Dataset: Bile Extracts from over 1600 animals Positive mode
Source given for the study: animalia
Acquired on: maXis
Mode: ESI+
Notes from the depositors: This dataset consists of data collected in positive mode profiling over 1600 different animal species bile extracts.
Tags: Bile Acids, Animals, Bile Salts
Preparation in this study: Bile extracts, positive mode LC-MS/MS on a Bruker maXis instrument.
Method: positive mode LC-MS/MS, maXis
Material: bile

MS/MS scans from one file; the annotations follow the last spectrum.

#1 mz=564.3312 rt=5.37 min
(148.004) 100, (149.008) 4, (150.000) 4, (419.293) 7, (437.304) 6, (528.309) 70, (529.312) 25, (530.314) 9, (544.296) 14, (545.305) 8, (546.320) 10 <C29H49NNaO5S+ loss of H2O>, (547.326) 5, (562.310) 8, (564.332) 6 <C29H51NNaO6S+ (precursor)>
#2 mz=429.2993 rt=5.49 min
(109.101) 26 <C8H13+>, (143.086) 27 <C11H11+>, (159.118) 31 <C12H15+>, (171.119) 22 <C13H15+>, (183.117) 25 <C14H15+>, (199.148) 22 <C15H19+>, (209.133) 34 <C16H17+>, (267.176) 44 <C19H23O+>, (269.193) 34, (285.182) 71, (287.202) 23 <C19H27O2+>, (393.275) 40 <C27H37O2+ loss of 2 H2O>, (395.296) 44, (411.287) 100 <C27H39O3+ loss of H2O>
#3 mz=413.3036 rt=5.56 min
(107.089) 23, (119.085) 46 <C9H11+>, (145.099) 28, (159.116) 56 <C12H15+>, (171.116) 41 <C13H15+>, (187.150) 24, (199.151) 42, (213.167) 42, (239.180) 27 <C18H23+>, (253.194) 95 <C19H25+>, (254.200) 43, (281.224) 28, (285.181) 21, (395.292) 100 <C27H39O2+ loss of H2O>
#4 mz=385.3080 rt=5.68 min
(145.101) 48 <C11H13+>, (147.118) 21 <C11H15+>, (159.117) 31 <C12H15+>, (171.117) 21 <C13H15+>, (173.132) 19 <C13H17+>, (185.132) 18 <C14H17+>, (199.149) 34 <C15H19+>, (213.165) 40 <C16H21+>, (227.179) 31 <C17H23+>, (239.179) 19 <C18H23+>, (254.202) 19, (255.210) 21 <C19H27+>, (367.296) 100 <C26H39O+ loss of H2O>, (368.298) 21
#5 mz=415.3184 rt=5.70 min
(133.101) 9 <C10H13+>, (145.102) 21 <C11H13+>, (147.117) 12 <C11H15+>, (159.117) 18 <C12H15+>, (171.117) 10 <C13H15+>, (199.147) 13 <C15H19+>, (213.163) 23 <C16H21+>, (227.180) 19 <C17H23+>, (241.195) 11 <C18H25+>, (254.203) 13, (255.211) 17 <C19H27+>, (289.216) 13 <C19H29O2+>, (397.307) 100 <C27H41O2+ loss of H2O>, (398.311) 24
#6 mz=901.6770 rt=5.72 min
(241.196) 2, (255.210) 1, (287.199) 2, (289.219) 2, (379.298) 4, (395.295) 2, (397.308) 100 <C27H41O2+>, (398.312) 31, (399.315) 4, (413.304) 4 <C27H41O3+>, (414.308) 2, (415.319) 72 <C27H43O3+>, (416.322) 22, (417.325) 3
#7 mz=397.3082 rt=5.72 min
(105.072) 23, (119.085) 23 <C9H11+>, (133.103) 35 <C10H13+>, (145.102) 39 <C11H13+>, (147.118) 35 <C11H15+>, (159.118) 31 <C12H15+>, (161.133) 24 <C12H17+>, (173.134) 25 <C13H17+>, (199.148) 25 <C15H19+>, (213.162) 46 <C16H21+>, (227.180) 32 <C17H23+>, (255.210) 29 <C19H27+>, (289.215) 24 <C19H29O2+>, (397.310) 100 <C27H41O2+ (precursor)>
#8 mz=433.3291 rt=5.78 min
(133.104) 18, (145.102) 35 <C11H13+>, (147.115) 18 <C11H15+>, (159.118) 25 <C12H15+>, (161.132) 21 <C12H17+>, (171.119) 16, (173.136) 17, (187.149) 16 <C14H19+>, (213.162) 27, (227.181) 19 <C17H23+>, (241.195) 19 <C18H25+>, (395.292) 19, (397.307) 100 <C27H41O2+ loss of 2 H2O>, (398.313) 16
#9 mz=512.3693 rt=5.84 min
(97.099) 3, (104.107) 87 <C5H14NO+>, (105.107) 5, (124.977) 3, (125.002) 18, (181.026) 5 <C5H10O5P+>, (184.074) 100 <C5H15NO4P+>, (185.071) 11, (199.034) 6, (241.201) 3, (291.194) 5, (397.310) 4 <C20H46O5P+>, (413.304) 3, (512.375) 32 <C25H55NO7P+ (precursor)>
#10 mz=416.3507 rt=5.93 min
(133.101) 58 <C10H13+>, (145.102) 72 <C11H13+>, (147.117) 52 <C11H15+>, (159.118) 76 <C12H15+>, (173.133) 51 <C13H17+>, (175.149) 48 <C13H19+>, (187.150) 61, (201.165) 70 <C15H21+>, (215.182) 57, (229.193) 46, (255.211) 63 <C19H27+>, (381.311) 65, (397.307) 52, (398.341) 100 <C27H44NO+ loss of H2O>
#11 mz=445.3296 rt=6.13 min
(143.086) 54 <C11H11+>, (145.101) 100 <C11H13+>, (157.101) 42 <C12H13+>, (169.103) 49 <C13H13+>, (171.120) 39, (183.118) 56 <C14H15+>, (197.133) 42 <C15H17+>, (225.164) 74 <C17H21+>, (251.179) 45, (269.190) 62 <C19H25O+>, (295.205) 40, (377.281) 63 <C27H37O+ loss of CH8O3>, (395.296) 62 <C27H39O2+ loss of CH6O2>, (409.311) 48 <C28H41O2+ loss of 2 H2O>
#12 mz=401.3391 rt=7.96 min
(95.085) 12 <C7H11+>, (109.102) 9 <C8H13+>, (135.117) 10 <C10H15+>, (145.100) 9, (147.118) 10 <C11H15+>, (157.101) 18 <C12H13+>, (159.117) 16 <C12H15+>, (175.113) 29 <C12H15O+>, (185.134) 8, (229.160) 8 <C16H21O+>, (365.318) 19 <C27H41+ loss of 2 H2O>, (383.328) 36 <C27H43O+ loss of H2O>, (384.333) 11, (401.339) 100 <C27H45O2+ (precursor)>
#13 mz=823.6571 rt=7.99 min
(184.073) 19, (303.226) 3, (419.306) 6, (421.312) 3, (423.320) 100 <C27H44NaO2+>, (424.322) 24, (425.335) 5 <C27H46NaO2+>, (441.329) 37, (442.336) 9, (464.350) 8, (465.357) 3, (504.313) 3, (821.516) 4, (821.560) 3
#14 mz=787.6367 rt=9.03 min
(184.075) 2, (405.311) 100 <C27H42NaO+>, (406.315) 30, (407.318) 4, (423.229) 1, (423.323) 22, (424.327) 7, (446.337) 5, (447.341) 1
#15 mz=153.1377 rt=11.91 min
(98.086) 8, (111.093) 5 <C6H11N2+ loss of C3H6>, (125.092) 6, (125.107) 11 <C7H13N2+ loss of C2H4>, (153.139) 100 <C9H17N2+ (precursor)>

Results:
1 (564.3312): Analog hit: Taurodeoxycholic acid | CC(CCC(=O)NCCS(=O)(=O)O)C1CCC2C3CCC4CC(O)CCC4(C)C3CC(O)C12C | [M+Na]+ | delta +42.0470 | +C3H6. Ion C29H51NNaO6S+, neutral C29H51NO6S. Treat the relationship as a lead only.
2 (429.2993): Ion formula C27H41O4+; adduct and structure open.
3 (413.3036): Ion formula C27H41O3+; adduct and structure open. Likely class: Steroids and steroid derivatives.
4 (385.3080): Level 3: related to the [M+H-2H2O]+ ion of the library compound, COC(=O)C(C)=CCCC(C)C1CCC2C3C(O)CC4CC(O)CCC4(C)C3CC(O)C12C, with -C2H2O (-42.0106 Da). Ion formula C26H41O2+.
5 (415.3184): Ion formula C27H43O3+; adduct and structure open. Likely class: Steroids and steroid derivatives.
6 (901.6770): Ion formula C54H93O10+; adduct and structure open. Likely class: Steroids and steroid derivatives.
Candidates for C27H46O5 [2M+H]+, with the chance of each: trihydroxycholestanoic acid, CC(CCCC(C)C1CCC2C3C(O)CC4CC(O)CCC4(C)C3CC(O)C12C)C(=O)O, p=0.30; CCC1C(O)C2C(CC(O)C3(C)C(C(C)CC(C)C(=O)O)CCC23)C2(C)CCC(O)CC12, p=0.06; CC(CCCC(C)C1CC(O)C2C3C(O)CC4CC(O)CCC4(C)C3CCC12C)C(=O)O, p=0.04; not listed, p=0.60
7 (397.3082): Ion formula C27H41O2+; adduct and structure open. Likely class: Steroids and steroid derivatives. Possibly an in-source product of 5.
8 (433.3291): Ion formula C27H45O4+; adduct and structure open. Likely class: Steroids and steroid derivatives.
9 (512.3693): Likely formula C25H54NO7P ([M+H]+, ion C25H55NO7P+). Likely class: Glycerophospholipids.
Candidates for C25H54NO7P [M+H]+, with the chance of each: 1-O-(2-methoxyhexadecyl)-glycerol-3-phosphocholine, CCCCCCCCCCCCCCC(COCC(O)COP(=O)([O-])OCC[N+](C)(C)C)OC, p=0.47; not listed, p=0.53
10 (416.3507): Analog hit: Latimerol | CC(CCCC(CO)CO)C1CCC2C3C(O)CC4CC(O)CCC4(C)C3CC(O)C12C | [M+H-2H2O]+ | delta -0.9840 | +HN -O. Ion formula C27H46NO2+. The formula is firmer than the structure.
11 (445.3296): Ion formula C28H45O4+; adduct and structure open. Likely class: Steroids and steroid derivatives.
12 (401.3391): Likely formula C27H44O2 ([M+H]+, ion C27H45O2+). Likely class: Steroids and steroid derivatives.
Candidates for C27H44O2 [M+H]+, with the chance of each: 7-Oxocholesterol, CC(C)CCCC(C)C1CCC2C3C(=O)C=C4CC(O)CCC4(C)C3CCC12C, p=0.30; CC(C)CCCC(C)C1CCC2C3C(C=O)=C4CC(O)CCC4(C)C3CCC12C, p=0.05; alfacalcidol, C=C1C(=CC=C2CCCC3(C)C2CCC3C(C)CCCC(C)C)CC(O)CC1O, p=0.05; not listed, p=0.60
13 (823.6571): Ion formula C54H88NaO4+; adduct and structure open. Likely class: Steroids and steroid derivatives.
14 (787.6367): Ion formula C54H84NaO2+; adduct and structure open. Likely class: Steroids and steroid derivatives.
15 (153.1377): Ion formula C9H17N2+; adduct and structure open.
